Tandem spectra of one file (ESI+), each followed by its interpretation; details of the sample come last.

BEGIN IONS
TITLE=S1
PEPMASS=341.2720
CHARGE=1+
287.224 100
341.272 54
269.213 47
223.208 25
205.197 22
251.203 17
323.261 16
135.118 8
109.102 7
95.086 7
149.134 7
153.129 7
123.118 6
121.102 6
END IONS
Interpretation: Precursor ion composition C20H37O4+; no structure assigned. RT 5.8 min.
Annotated peaks: m/z 341.272 C20H37O4+ precursor; m/z 323.261 C20H35O3+ (H2O lost); m/z 287.224 C16H31O4+ (C4H6 lost); m/z 269.213 C16H29O3+ (C4H8O lost); m/z 251.203 C16H27O2+ (C4H10O2 lost); m/z 223.208 C15H27O+; m/z 205.197 C15H25+; m/z 153.129 C10H17O+; m/z 149.134 C11H17+; m/z 135.118 C10H15+; m/z 123.118 C9H15+; m/z 121.102 C9H13+; m/z 109.102 C8H13+; m/z 95.086 C7H11+

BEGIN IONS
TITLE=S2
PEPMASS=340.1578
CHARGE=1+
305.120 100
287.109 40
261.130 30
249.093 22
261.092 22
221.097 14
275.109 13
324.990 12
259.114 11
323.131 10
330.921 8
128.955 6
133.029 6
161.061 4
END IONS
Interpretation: Best ion formula, uncertain: C20H22NO4+. (p = 0.51). RT 0.5 min.
Annotated peaks: m/z 323.131 C20H19O4+ (NH3 lost); m/z 305.120 C20H17O3+ (H2O + NH3 lost); m/z 287.109 C20H15O2+ (2 H2O + NH3 lost); m/z 275.109 C19H15O2+ (CH7NO2 lost); m/z 261.130 C19H17O+ (CH5NO3 lost); m/z 261.092 C18H13O2+ (C2H9NO2 lost); m/z 259.114 C19H15O+ (CH7NO3 lost); m/z 249.093 C17H13O2+ (C3H9NO2 lost); m/z 161.061 C10H9O2+; m/z 133.029 C8H5O2+

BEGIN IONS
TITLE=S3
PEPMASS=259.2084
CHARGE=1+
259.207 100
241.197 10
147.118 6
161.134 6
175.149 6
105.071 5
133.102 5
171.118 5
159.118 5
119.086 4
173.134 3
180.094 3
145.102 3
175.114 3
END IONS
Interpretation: Ion formula C18H27O+; adduct and structure open. (p = 1.00). RT 3.5 min.
Annotated peaks: m/z 259.207 C18H27O+ precursor; m/z 241.197 C18H25+ (H2O lost); m/z 175.149 C13H19+ (C5H8O lost); m/z 175.114 C12H15O+ (C6H12 lost); m/z 173.134 C13H17+ (C5H10O lost); m/z 171.118 C13H15+ (C5H12O lost); m/z 161.134 C12H17+ (C6H10O lost); m/z 159.118 C12H15+; m/z 147.118 C11H15+; m/z 145.102 C11H13+; m/z 133.102 C10H13+; m/z 119.086 C9H11+; m/z 105.071 C8H9+

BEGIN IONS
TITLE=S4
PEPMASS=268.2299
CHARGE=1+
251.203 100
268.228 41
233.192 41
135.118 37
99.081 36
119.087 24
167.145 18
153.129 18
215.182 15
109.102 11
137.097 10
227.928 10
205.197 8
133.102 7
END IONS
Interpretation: Ion formula C16H30NO2+; adduct and structure open. (p = 0.99). RT 3.4 min.
Annotated peaks: m/z 268.228 C16H30NO2+ precursor; m/z 251.203 C16H27O2+ (NH3 lost); m/z 233.192 C16H25O+ (H2O + NH3 lost); m/z 215.182 C16H23+ (2 H2O + NH3 lost); m/z 205.197 C15H25+ (CH5NO2 lost); m/z 167.145 C11H19O+; m/z 153.129 C10H17O+; m/z 137.097 C9H13O+; m/z 135.118 C10H15+; m/z 133.102 C10H13+; m/z 119.087 C9H11+; m/z 109.102 C8H13+; m/z 99.081 C6H11O+

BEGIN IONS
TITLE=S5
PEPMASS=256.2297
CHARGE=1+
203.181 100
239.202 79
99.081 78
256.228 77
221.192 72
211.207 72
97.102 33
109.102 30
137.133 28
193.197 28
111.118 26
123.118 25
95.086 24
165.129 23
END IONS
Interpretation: Ion formula C15H30NO2+; adduct and structure open. (p = 0.98). RT 0.5 min.
Annotated peaks: m/z 256.228 C15H30NO2+ precursor; m/z 239.202 C15H27O2+ (NH3 lost); m/z 221.192 C15H25O+ (H2O + NH3 lost); m/z 211.207 C14H27O+ (CH3NO lost); m/z 203.181 C15H23+ (2 H2O + NH3 lost); m/z 193.197 C14H25+ (CH5NO2 lost); m/z 137.133 C10H17+; m/z 123.118 C9H15+; m/z 111.118 C8H15+; m/z 109.102 C8H13+; m/z 99.081 C6H11O+; m/z 97.102 C7H13+; m/z 95.086 C7H11+

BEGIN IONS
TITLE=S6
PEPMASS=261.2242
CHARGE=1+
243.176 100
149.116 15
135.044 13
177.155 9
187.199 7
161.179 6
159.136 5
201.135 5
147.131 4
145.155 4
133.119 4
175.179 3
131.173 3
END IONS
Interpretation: No confident match or formula. RT 4.7 min.

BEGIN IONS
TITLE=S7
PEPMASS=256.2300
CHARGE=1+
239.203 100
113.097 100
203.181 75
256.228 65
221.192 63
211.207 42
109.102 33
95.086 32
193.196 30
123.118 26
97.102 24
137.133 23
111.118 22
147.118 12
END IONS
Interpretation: Ion formula C15H30NO2+; adduct and structure open. (p = 0.99). RT 2.8 min.
Annotated peaks: m/z 256.228 C15H30NO2+ precursor; m/z 239.203 C15H27O2+ (NH3 lost); m/z 221.192 C15H25O+ (H2O + NH3 lost); m/z 211.207 C14H27O+ (CH3NO lost); m/z 203.181 C15H23+ (2 H2O + NH3 lost); m/z 193.196 C14H25+ (CH5NO2 lost); m/z 137.133 C10H17+; m/z 123.118 C9H15+; m/z 113.097 C7H13O+; m/z 111.118 C8H15+; m/z 109.102 C8H13+; m/z 97.102 C7H13+; m/z 95.086 C7H11+

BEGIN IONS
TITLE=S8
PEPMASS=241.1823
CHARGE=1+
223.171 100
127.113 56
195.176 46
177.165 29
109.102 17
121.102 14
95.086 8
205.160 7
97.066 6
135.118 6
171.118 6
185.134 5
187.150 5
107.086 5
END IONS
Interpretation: C14H25O3+; most likely C14H24O3 as [M+H]+. No structure assigned. (p = 0.81). RT 6.1 min.
Annotated peaks: m/z 223.171 C14H23O2+ (H2O lost); m/z 205.160 C14H21O+ (2 H2O lost); m/z 195.176 C13H23O+ (CH2O2 lost); m/z 187.150 C14H19+ (3 H2O lost); m/z 177.165 C13H21+ (CH2O2 + H2O lost); m/z 171.118 C13H15+ (CH10O3 lost); m/z 135.118 C10H15+; m/z 127.113 C8H15O+; m/z 121.102 C9H13+; m/z 109.102 C8H13+; m/z 107.086 C8H11+; m/z 97.066 C6H9O+; m/z 95.086 C7H11+

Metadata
Source: Mus musculus
Acquired on: LTQ Orbitrap Velos
Preparation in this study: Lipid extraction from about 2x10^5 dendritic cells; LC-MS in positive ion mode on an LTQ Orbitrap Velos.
Material: dendritic cells
Method: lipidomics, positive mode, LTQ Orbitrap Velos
Time: 24 h
Treatment: West Nile virus wild type (WNV-NY)
Data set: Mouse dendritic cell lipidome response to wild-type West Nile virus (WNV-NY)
